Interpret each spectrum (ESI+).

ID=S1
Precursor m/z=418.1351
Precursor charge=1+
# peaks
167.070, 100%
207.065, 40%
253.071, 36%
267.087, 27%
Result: C17H24NO11+; most likely C17H20O11 as [M+NH4]+. No structure assigned. (p = 0.85). tR 291 s. Collision energy 30.
Peak formulas, by exact mass: 167.070 = C9H11O3+; 207.065 = C11H11O4+; 253.071 = C12H13O6+; 267.087 = C13H15O6+

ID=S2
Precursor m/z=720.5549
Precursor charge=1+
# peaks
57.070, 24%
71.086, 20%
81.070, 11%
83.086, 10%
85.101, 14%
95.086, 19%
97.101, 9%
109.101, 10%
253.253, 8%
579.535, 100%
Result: The ion is C39H79NO8P+. Likely class: Glycerophospholipids. (p = 1.00). tR 296 s. Collision energy 30.
Peak formulas, by exact mass: 57.070 = C4H9+; 71.086 = C5H11+; 81.070 = C6H9+; 83.086 = C6H11+; 85.101 = C6H13+; 95.086 = C7H11+; 97.101 = C7H13+; 109.101 = C8H13+; 253.253 = C17H33O+; 579.535 = C37H71O4+

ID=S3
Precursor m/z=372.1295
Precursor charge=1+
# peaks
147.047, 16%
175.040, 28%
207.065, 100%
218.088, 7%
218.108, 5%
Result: The ion is C16H22NO9+. (p = 1.00). tR 372 s. Collision energy 30.
Peak formulas, by exact mass: 175.040 = C10H7O3+; 207.065 = C11H11O4+

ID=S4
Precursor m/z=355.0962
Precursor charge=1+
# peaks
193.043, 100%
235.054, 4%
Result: C15H19N2O6S+; most likely C15H18N2O6S as [M+H]+. No structure assigned. (p = 0.94). tR 372 s. Collision energy 30.
Peak formulas, by exact mass: 193.043 = C9H9N2OS+; 235.054 = C11H11N2O2S+

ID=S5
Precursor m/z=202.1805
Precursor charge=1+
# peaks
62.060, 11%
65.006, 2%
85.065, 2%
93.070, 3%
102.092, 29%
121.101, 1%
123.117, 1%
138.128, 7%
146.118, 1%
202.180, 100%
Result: Tentative: 4-Hydroxy-1-(2-hydroxyethyl)-2,2,6,6-tetramethylpiperidine (C11H23NO2, [M+H]+), CC1(C)CC(O)CC(C)(C)N1CCO, or a close isomer. tR 316 s. Collision energy 30.
Peak formulas, by exact mass: 62.060 = C2H8NO+; 85.065 = C5H9O+; 102.092 = C5H12NO+; 123.117 = C9H15+ (loss of C2H9NO2); 146.118 = C7H16NO2+ (loss of C4H8); 202.180 = C11H24NO2+ precursor

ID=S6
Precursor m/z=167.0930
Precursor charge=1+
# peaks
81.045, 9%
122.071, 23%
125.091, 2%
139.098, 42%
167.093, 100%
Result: The ion is C7H11N4O+. (p = 1.00). tR 278 s. Collision energy 30.
Peak formulas, by exact mass: 81.045 = C4H5N2+ (loss of C3H6N2O); 122.071 = C6H8N3+ (loss of CH3NO); 139.098 = C6H11N4+ (loss of CO); 167.093 = C7H11N4O+ precursor

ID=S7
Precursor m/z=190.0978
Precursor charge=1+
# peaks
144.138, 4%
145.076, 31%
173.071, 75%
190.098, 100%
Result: C10H12N3O+; most likely C10H11N3O as [M+H]+. No structure assigned. (p = 0.88). tR 338 s. Collision energy 30.
Peak formulas, by exact mass: 145.076 = C9H9N2+ (loss of CH3NO); 173.071 = C10H9N2O+ (loss of NH3); 190.098 = C10H12N3O+ precursor
Possible structures for C10H11N3O [M+H]+ (probability): 2-(5-hydroxy-1H-indol-3-yl)ethanimidamide, N=C(N)Cc1c[nH]c2ccc(O)cc12 48%; NNC(=O)Cc1c[nH]c2ccccc12 5%; something else 47%

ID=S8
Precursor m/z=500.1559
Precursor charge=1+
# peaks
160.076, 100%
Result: Formula only (level 4): ion C25H26NO10+; adduct uncertain. tR 359 s. Collision energy 30.
Peak formulas, by exact mass: 160.076 = C10H10NO+

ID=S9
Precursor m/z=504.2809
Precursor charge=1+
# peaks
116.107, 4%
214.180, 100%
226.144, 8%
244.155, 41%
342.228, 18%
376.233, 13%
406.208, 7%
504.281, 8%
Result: Tentative composition C24H42NO10+. (p = 0.75). tR 286 s. Collision energy 30.
Peak formulas, by exact mass: 116.107 = C6H14NO+; 214.180 = C12H24NO2+; 226.144 = C12H20NO3+; 244.155 = C12H22NO4+; 342.228 = C18H32NO5+; 376.233 = C18H34NO7+; 406.208 = C18H32NO9+ (loss of C6H10O); 504.281 = C24H42NO10+ precursor

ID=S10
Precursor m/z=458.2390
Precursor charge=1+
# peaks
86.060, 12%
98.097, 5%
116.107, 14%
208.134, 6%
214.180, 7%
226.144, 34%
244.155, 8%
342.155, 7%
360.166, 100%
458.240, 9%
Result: The ion is C22H36NO9+. (p = 0.92). tR 308 s. Collision energy 30.
Peak formulas, by exact mass: 86.060 = C4H8NO+; 98.097 = C6H12N+; 116.107 = C6H14NO+; 208.134 = C12H18NO2+; 214.180 = C12H24NO2+; 226.144 = C12H20NO3+; 244.155 = C12H22NO4+; 342.155 = C16H24NO7+; 360.166 = C16H26NO8+ (loss of C6H10O); 458.240 = C22H36NO9+ precursor

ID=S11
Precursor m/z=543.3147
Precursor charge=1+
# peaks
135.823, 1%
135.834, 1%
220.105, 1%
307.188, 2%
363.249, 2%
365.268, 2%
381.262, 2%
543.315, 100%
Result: C26H48NaO10+; most likely C26H48O10 as [M+Na]+. No structure assigned. (p = 0.97). tR 282 s. Collision energy 30.
Peak formulas, by exact mass: 307.188 = C16H28NaO4+; 365.268 = C22H37O4+; 381.262 = C20H38NaO5+; 543.315 = C26H48NaO10+ precursor

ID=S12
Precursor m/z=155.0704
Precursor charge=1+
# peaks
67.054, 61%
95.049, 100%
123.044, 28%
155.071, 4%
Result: The ion is C8H11O3+. (p = 1.00). tR 290 s. Collision energy 30.
Peak formulas, by exact mass: 67.054 = C5H7+ (loss of C3H4O3); 95.049 = C6H7O+ (loss of C2H4O2); 123.044 = C7H7O2+ (loss of CH4O); 155.071 = C8H11O3+ precursor

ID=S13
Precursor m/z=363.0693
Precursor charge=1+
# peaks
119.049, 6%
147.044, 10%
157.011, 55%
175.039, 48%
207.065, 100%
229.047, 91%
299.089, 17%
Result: The ion is C15H16NaO9+. Likely class: Cinnamic acids and derivatives. (p = 0.99). tR 363 s. Collision energy 30.
Peak formulas, by exact mass: 119.049 = C8H7O+; 147.044 = C9H7O2+; 157.011 = C4H6NaO5+; 175.039 = C10H7O3+; 207.065 = C11H11O4+; 229.047 = C11H10NaO4+

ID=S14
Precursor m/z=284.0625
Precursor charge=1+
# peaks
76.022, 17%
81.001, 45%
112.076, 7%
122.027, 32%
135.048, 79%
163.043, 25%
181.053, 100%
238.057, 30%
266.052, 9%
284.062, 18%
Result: C9H18NO5S2+; most likely C9H17NO5S2 as [M+H]+. No structure assigned. Likely class: Carboxylic acids and derivatives. (p = 0.98). tR 256 s. Collision energy 30.
Peak formulas, by exact mass: 76.022 = C2H6NS+; 81.001 = CH5O2S+; 112.076 = C6H10NO+; 122.027 = C3H8NO2S+; 135.048 = C5H11O2S+; 163.043 = C6H11O3S+; 181.053 = C6H13O4S+; 238.057 = C8H16NO3S2+ (loss of CH2O2); 266.052 = C9H16NO4S2+ (loss of H2O); 284.062 = C9H18NO5S2+ precursor
Possible structures for C9H17NO5S2 [M+H]+ (probability): CS(=O)(=O)CCCCC(=O)NC(CS)C(=O)O (in silico) 15%; something else 85%

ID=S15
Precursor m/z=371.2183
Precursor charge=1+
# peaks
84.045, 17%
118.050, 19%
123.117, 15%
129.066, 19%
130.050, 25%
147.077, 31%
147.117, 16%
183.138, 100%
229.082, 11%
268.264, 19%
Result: C18H31N2O6+; most likely C18H30N2O6 as [M+H]+. No structure assigned. Likely class: Carboxylic acids and derivatives. (p = 0.81). tR 275 s. Collision energy 30.
Peak formulas, by exact mass: 84.045 = C4H6NO+; 118.050 = C4H8NO3+; 123.117 = C9H15+; 129.066 = C5H9N2O2+; 130.050 = C5H8NO3+; 147.077 = C5H11N2O3+; 147.117 = C11H15+; 183.138 = C11H19O2+; 229.082 = C9H13N2O5+

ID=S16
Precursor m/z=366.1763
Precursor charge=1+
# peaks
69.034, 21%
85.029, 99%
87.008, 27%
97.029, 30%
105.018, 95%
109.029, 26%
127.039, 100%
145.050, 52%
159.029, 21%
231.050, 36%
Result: C15H28NO9+; most likely C15H24O9 as [M+NH4]+. No structure assigned. (p = 1.00). tR 347 s. Collision energy 30.
Peak formulas, by exact mass: 69.034 = C4H5O+; 85.029 = C4H5O2+; 87.008 = C3H3O3+; 97.029 = C5H5O2+; 105.018 = C3H5O4+; 109.029 = C6H5O2+; 127.039 = C6H7O3+; 145.050 = C6H9O4+; 159.029 = C6H7O5+
Possible structures for C15H24O9 [M+NH4]+ (probability): CCC=CCCOC1OC(COC(=O)CC(=O)O)C(O)C(O)C1O 43%; something else 57%

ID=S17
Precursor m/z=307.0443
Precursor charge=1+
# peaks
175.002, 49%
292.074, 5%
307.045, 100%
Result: The ion is C10H12KN4O5+. This ion alone may not settle the call. (p = 0.91). tR 371 s. Collision energy 30.
Peak formulas, by exact mass: 175.002 = C5H4KN4O+; 307.045 = C10H12KN4O5+ precursor

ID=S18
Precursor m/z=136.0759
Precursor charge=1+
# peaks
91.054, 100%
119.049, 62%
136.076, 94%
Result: The ion is C8H10NO+. (p = 0.98). tR 372 s. Collision energy 30.
Peak formulas, by exact mass: 91.054 = C7H7+ (loss of CH3NO); 119.049 = C8H7O+ (loss of NH3); 136.076 = C8H10NO+ precursor

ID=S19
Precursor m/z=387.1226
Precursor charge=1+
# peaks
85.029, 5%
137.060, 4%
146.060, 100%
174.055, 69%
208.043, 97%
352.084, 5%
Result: C16H23N2O7S+; most likely C16H19NO7S as [M+NH4]+. No structure assigned. (p = 0.99). tR 286 s. Collision energy 30.
Peak formulas, by exact mass: 85.029 = C4H5O2+; 137.060 = C8H9O2+; 146.060 = C9H8NO+; 174.055 = C10H8NO2+; 208.043 = C10H10NO2S+; 352.084 = C16H18NO6S+ (loss of H2O + NH3)

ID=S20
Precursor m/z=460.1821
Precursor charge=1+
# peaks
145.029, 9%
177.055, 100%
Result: C20H30NO11+; most likely C20H26O11 as [M+NH4]+. No structure assigned. Likely class: Cinnamic acids and derivatives. (p = 0.98). tR 295 s. Collision energy 30.
Peak formulas, by exact mass: 145.029 = C9H5O2+; 177.055 = C10H9O3+

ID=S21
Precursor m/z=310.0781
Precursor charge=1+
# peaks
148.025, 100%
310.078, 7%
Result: Tentative composition C11H20NO5S2+. (p = 0.51). tR 363 s. Collision energy 30.
Peak formulas, by exact mass: 148.025 = C5H10NS2+; 310.078 = C11H20NO5S2+ precursor
Possible structures for C11H19NO5S2 [M+H]+ (probability): CSC=CCC(=N)SC1OC(CO)C(O)C(O)C1O (in silico) 12%; something else 88%

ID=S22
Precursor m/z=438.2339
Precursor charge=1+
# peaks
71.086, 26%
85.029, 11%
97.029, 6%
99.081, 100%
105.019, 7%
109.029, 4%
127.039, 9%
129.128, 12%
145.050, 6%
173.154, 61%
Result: C19H36NO10+; most likely C19H32O10 as [M+NH4]+. No structure assigned. (p = 0.98). tR 306 s. Collision energy 30.
Peak formulas, by exact mass: 71.086 = C5H11+; 85.029 = C4H5O2+; 97.029 = C5H5O2+; 99.081 = C6H11O+; 105.019 = C3H5O4+; 109.029 = C6H5O2+; 127.039 = C6H7O3+; 129.128 = C8H17O+; 145.050 = C6H9O4+; 173.154 = C10H21O2+

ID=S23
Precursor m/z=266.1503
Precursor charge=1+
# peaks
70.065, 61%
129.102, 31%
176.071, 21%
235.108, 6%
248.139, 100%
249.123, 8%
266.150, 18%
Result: The ion is C13H20N3O3+. (p = 0.99). tR 374 s. Collision energy 30.
Peak formulas, by exact mass: 70.065 = C4H8N+; 129.102 = C6H13N2O+; 176.071 = C10H10NO2+ (loss of C3H10N2O); 235.108 = C12H15N2O3+ (loss of CH5N); 248.139 = C13H18N3O2+ (loss of H2O); 249.123 = C13H17N2O3+ (loss of NH3); 266.150 = C13H20N3O3+ precursor

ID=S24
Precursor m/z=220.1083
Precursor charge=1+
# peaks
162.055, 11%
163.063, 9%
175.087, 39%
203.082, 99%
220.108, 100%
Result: The ion is C11H14N3O2+. (p = 0.98). tR 326 s. Collision energy 30.
Peak formulas, by exact mass: 162.055 = C9H8NO2+ (loss of C2H6N2); 175.087 = C10H11N2O+ (loss of CH3NO); 203.082 = C11H11N2O2+ (loss of NH3); 220.108 = C11H14N3O2+ precursor

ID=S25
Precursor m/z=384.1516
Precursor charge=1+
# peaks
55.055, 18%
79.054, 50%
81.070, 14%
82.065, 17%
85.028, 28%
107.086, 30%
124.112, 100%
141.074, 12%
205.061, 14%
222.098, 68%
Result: C15H30NO6S2+; most likely C15H29NO6S2 as [M+H]+. No structure assigned. (p = 0.96). tR 310 s. Collision energy 30.
Peak formulas, by exact mass: 55.055 = C4H7+; 79.054 = C6H7+; 81.070 = C6H9+; 82.065 = C5H8N+; 85.028 = C4H5O2+; 107.086 = C8H11+; 124.112 = C8H14N+; 141.074 = C8H13S+; 222.098 = C9H20NOS2+
Possible structures for C15H29NO6S2 [M+H]+ (probability): CSCCCCCCCC(=NO)SC1OC(CO)C(O)C(O)C1O 50%; something else 50%

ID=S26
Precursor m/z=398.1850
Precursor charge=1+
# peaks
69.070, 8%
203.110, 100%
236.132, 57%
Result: Tentative composition C16H32NO8S+. (p = 0.83). tR 356 s. Collision energy 30.
Peak formulas, by exact mass: 69.070 = C5H9+; 203.110 = C10H19O2S+; 236.132 = C10H22NO3S+

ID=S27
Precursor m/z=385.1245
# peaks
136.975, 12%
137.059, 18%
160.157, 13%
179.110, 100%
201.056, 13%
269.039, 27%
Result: Not annotated. tR 328 s. Collision energy 30.

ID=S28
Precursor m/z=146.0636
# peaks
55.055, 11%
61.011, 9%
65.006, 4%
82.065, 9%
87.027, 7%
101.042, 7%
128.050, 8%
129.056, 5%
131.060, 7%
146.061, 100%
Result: Unknown. tR 292 s. Collision energy 30.

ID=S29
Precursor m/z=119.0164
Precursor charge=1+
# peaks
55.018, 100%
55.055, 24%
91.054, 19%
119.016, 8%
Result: The ion is C4H7O2S+. (p = 0.99). tR 349 s. Collision energy 30.
Peak formulas, by exact mass: 55.018 = C3H3O+ (loss of CH4OS); 55.055 = C4H7+ (loss of O2S); 119.016 = C4H7O2S+ precursor
Possible structures (probability): 3-methylsulfinylpropanoic acid, C[S+]([O-])CCC(=O)O as [M+H-H2O]+ 22%; methylsulfanyl prop-2-enoate, C=CC(=O)OSC as [M+H]+ 6%; something else 72%

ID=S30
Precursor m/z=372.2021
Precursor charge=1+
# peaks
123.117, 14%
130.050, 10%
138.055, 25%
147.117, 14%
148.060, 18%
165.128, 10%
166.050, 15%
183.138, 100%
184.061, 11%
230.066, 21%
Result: C18H30NO7+; most likely C18H29NO7 as [M+H]+. No structure assigned. Likely class: Carboxylic acids and derivatives. (p = 0.76). tR 288 s. Collision energy 30.
Peak formulas, by exact mass: 123.117 = C9H15+; 130.050 = C5H8NO3+; 138.055 = C7H8NO2+; 147.117 = C11H15+; 148.060 = C5H10NO4+; 165.128 = C11H17O+; 166.050 = C8H8NO3+; 183.138 = C11H19O2+; 184.061 = C8H10NO4+; 230.066 = C9H12NO6+

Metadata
Organism: Arabidopsis thaliana
Mass spectrometer: Thermo Q Exactive HF hybrid Orbitrap
Material: plant tissue
Method: HILIC amide, positive mode
Data set: Arabidopsis Nit1 knockout metabolomics
